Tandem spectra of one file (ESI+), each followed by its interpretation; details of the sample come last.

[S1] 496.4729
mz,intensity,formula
478.462,51,C31H60NO2+ (H2O lost)
415.318,2,
317.053,3,
270.316,17,C18H40N+
268.300,6,C18H38N+
226.180,100,C13H24NO2+
208.170,26,C13H22NO+
190.159,3,
180.175,54,C12H22N+
163.148,6,C12H19+
138.128,4,
133.086,3,
124.112,4,
121.101,3,
110.097,3,
107.086,3,
95.085,3,
89.060,7,
85.101,13,C6H13+
83.086,2,
81.070,4,C6H9+
ID: Ion C31H62NO3+, likely [M+H]+ of C31H61NO3; structure open. Likely class: Fatty Acyls. Estimated probability 0.99. RT 11.2 min.
Possible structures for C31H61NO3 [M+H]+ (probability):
  CCCCCCCCCCCCCCCCCCNC(=O)CCCCCCCCCCCC(=O)O (in silico): 22%
  not listed: 78%

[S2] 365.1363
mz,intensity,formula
365.137,100,precursor
347.240,2,
320.213,2,
243.100,4,C13H16NaO3+ (C7H6O2 lost)
212.973,2,
143.107,1,C8H15O2+
133.101,1,C10H13+
109.101,1,C8H13+
107.086,1,C8H11+
106.996,1,
95.086,1,C7H11+
81.070,1,C6H9+
ID: Ion C20H22NaO5+, likely [M+Na]+ of C20H22O5; structure open. Estimated probability 0.91. RT 10.5 min.

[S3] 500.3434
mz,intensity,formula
465.306,4,
183.138,100,C11H19O2+
177.112,5,C8H17O4+
139.112,3,
133.086,16,C6H13O3+
121.101,2,
117.091,3,
99.044,7,C5H7O2+
89.060,24,C4H9O2+
87.044,2,
ID: Ion C23H50NO10+, likely [M+NH4]+ of C23H46O10; structure open. Estimated probability 0.95. RT 8.1 min.

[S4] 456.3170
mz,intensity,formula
421.277,3,
183.138,100,C11H19O2+
177.112,4,
139.112,4,C9H15O+
133.086,21,C6H13O3+
99.044,7,C5H7O2+
89.060,22,C4H9O2+
87.044,2,
ID: Ion C21H46NO9+, likely [M+NH4]+ of C21H42O9; structure open. Likely class: Fatty Acyls. Estimated probability 0.97. RT 8.0 min.

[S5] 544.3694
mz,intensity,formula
509.335,3,
183.138,100,C11H19O2+
177.112,6,C8H17O4+
139.112,4,
133.086,20,C6H13O3+
121.101,3,
107.086,3,
99.044,7,C5H7O2+
95.086,3,
95.049,2,
93.070,2,
89.060,27,C4H9O2+
87.044,5,C4H7O2+
83.049,2,
81.070,2,
ID: Ion C25H54NO11+, likely [M+NH4]+ of C25H50O11; structure open. Estimated probability 0.94. RT 8.2 min.

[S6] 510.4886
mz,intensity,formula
510.494,34,precursor
478.463,58,C31H60NO2+ (CH4O lost)
450.467,2,
317.083,2,
270.316,48,C18H40N+
268.300,9,C18H38N+
226.180,100,C13H24NO2+
208.170,25,C13H22NO+
190.159,3,
180.175,65,C12H22N+
163.148,8,C12H19+
138.128,4,
124.112,6,C8H14N+
121.101,4,C9H13+
110.097,4,
107.085,3,
96.081,2,
95.086,2,
85.101,15,C6H13+
81.070,4,
79.055,2,
ID: The ion is C32H64NO3+. Likely class: Fatty Acyls. Estimated probability 1.00. RT 13.0 min.

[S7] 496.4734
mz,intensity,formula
496.480,42,
464.448,61,C30H58NO2+ (CH4O lost)
329.258,3,
283.176,5,
270.340,3,
270.316,46,C18H40N+
268.301,7,C18H38N+
212.185,5,
212.165,100,C12H22NO2+
194.155,25,C12H20NO+
166.160,50,C11H20N+
149.133,10,C11H17+
133.087,7,
128.021,3,
121.102,4,
93.070,3,
89.060,5,
85.102,10,C6H13+
81.988,2,
81.070,5,C6H9+
ID: Ion C31H62NO3+, likely [M+H]+ of C31H61NO3; structure open. Likely class: Fatty Acyls. Estimated probability 0.99. RT 12.3 min.
Possible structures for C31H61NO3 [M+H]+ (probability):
  methyl 12-(16-methylheptadecylamino)-12-oxododecanoate, COC(=O)CCCCCCCCCCC(=O)NCCCCCCCCCCCCCCCC(C)C: 29%
  not listed: 71%

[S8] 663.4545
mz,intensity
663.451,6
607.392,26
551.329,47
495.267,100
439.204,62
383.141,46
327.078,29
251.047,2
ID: No confident match or formula. RT 11.6 min.

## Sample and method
Source given for the study: environmental samples
Acquired on: Q Exactive
Preparation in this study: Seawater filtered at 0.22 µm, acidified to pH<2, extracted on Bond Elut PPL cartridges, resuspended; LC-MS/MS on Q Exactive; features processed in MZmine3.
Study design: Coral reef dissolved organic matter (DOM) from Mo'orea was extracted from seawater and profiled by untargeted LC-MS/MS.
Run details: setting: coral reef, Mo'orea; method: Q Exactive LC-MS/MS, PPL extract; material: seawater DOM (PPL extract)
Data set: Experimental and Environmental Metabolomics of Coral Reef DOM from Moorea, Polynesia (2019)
